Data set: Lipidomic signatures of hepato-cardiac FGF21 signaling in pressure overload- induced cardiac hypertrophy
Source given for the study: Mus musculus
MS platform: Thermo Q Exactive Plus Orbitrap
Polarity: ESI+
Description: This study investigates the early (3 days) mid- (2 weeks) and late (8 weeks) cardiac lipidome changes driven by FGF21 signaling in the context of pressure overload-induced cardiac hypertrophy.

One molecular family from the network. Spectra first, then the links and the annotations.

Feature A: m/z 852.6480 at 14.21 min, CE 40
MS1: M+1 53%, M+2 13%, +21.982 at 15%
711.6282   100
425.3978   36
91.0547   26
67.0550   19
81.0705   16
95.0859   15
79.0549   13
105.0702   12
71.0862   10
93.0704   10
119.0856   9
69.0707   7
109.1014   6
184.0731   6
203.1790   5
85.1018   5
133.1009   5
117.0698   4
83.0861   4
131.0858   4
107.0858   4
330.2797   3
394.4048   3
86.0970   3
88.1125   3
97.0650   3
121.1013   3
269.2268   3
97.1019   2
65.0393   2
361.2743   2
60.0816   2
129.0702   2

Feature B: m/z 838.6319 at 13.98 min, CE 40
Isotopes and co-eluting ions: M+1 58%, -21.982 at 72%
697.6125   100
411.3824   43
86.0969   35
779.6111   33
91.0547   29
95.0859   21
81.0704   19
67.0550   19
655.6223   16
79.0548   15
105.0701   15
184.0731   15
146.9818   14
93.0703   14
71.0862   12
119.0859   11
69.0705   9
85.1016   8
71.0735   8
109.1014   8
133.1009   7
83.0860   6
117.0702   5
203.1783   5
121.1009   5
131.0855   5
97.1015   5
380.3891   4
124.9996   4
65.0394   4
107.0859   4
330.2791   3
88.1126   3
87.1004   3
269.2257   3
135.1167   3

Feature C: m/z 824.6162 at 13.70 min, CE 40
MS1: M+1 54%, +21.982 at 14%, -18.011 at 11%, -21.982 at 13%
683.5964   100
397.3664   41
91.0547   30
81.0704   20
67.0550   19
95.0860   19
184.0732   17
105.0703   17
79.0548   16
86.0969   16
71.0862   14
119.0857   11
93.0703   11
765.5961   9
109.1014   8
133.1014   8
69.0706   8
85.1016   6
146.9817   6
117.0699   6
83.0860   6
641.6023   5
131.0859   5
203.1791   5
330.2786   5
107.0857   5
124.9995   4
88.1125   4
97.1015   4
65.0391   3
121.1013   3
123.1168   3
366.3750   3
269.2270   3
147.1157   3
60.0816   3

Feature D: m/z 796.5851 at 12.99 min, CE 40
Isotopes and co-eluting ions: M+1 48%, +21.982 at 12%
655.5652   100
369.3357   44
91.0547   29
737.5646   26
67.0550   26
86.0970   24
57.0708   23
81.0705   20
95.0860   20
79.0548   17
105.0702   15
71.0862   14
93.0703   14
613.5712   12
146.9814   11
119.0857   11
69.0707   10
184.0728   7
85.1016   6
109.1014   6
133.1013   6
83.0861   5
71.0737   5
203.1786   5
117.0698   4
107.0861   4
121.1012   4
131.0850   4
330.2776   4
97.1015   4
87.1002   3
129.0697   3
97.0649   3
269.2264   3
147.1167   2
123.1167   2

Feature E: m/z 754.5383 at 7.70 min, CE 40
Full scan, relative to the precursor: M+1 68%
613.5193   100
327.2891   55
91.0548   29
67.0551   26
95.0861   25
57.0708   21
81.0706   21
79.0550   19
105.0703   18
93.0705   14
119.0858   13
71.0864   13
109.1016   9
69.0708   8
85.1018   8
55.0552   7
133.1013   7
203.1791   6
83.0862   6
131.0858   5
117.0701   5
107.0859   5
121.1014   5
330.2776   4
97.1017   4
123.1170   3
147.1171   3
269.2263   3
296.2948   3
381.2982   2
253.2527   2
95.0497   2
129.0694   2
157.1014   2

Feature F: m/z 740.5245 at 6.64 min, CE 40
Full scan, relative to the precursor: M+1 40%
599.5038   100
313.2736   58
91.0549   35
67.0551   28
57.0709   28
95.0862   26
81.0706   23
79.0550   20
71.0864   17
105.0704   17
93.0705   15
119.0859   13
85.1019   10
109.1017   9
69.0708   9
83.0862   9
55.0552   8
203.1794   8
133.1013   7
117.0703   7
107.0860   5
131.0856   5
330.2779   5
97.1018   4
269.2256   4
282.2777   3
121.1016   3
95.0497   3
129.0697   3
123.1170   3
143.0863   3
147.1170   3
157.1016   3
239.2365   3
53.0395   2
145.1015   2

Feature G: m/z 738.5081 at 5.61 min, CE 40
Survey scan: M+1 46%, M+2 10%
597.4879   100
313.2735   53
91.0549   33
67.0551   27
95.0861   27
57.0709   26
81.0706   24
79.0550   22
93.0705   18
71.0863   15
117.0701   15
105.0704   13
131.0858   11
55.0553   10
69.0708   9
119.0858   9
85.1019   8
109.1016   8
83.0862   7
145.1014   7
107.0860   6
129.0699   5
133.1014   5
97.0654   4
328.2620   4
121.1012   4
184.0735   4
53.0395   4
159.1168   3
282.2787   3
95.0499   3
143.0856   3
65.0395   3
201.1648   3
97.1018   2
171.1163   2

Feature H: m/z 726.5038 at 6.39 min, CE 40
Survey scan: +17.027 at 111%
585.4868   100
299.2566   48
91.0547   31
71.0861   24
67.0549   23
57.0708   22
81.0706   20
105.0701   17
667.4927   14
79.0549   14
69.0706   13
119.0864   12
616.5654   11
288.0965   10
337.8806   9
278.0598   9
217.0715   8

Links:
E - F: 14.0138 (+CH2)
F - G: 2.0163 (+H2)
A - F: 112.1235 (+C8H16)
D - E: 42.0468 (+C3H6)
E - H: 28.0345 (+C2H4)
A - C: 28.0318 (+C2H4)
A - B: 14.0161 (+CH2)

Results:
F: PE 36:4, C41H74NO8P, [M+H]+; phosphatidylethanolamine by its class-specific fragments.
E: Level 3: PE 37:4 | C42H76NO8P | [M+H]+.
G: [M+H]+ of PE 36:5, C41H72NO8P (rule-based lipid annotation). Only the total of carbons and double bonds is known.
A: The ion is C49H91NO8P+.
D: The ion is C45H83NO8P+.
H: [M+H]+ of PE 35:4, C40H72NO8P (rule-based lipid annotation).
C: The ion is C47H87NO8P+.
B: The ion is C48H89NO8P+.
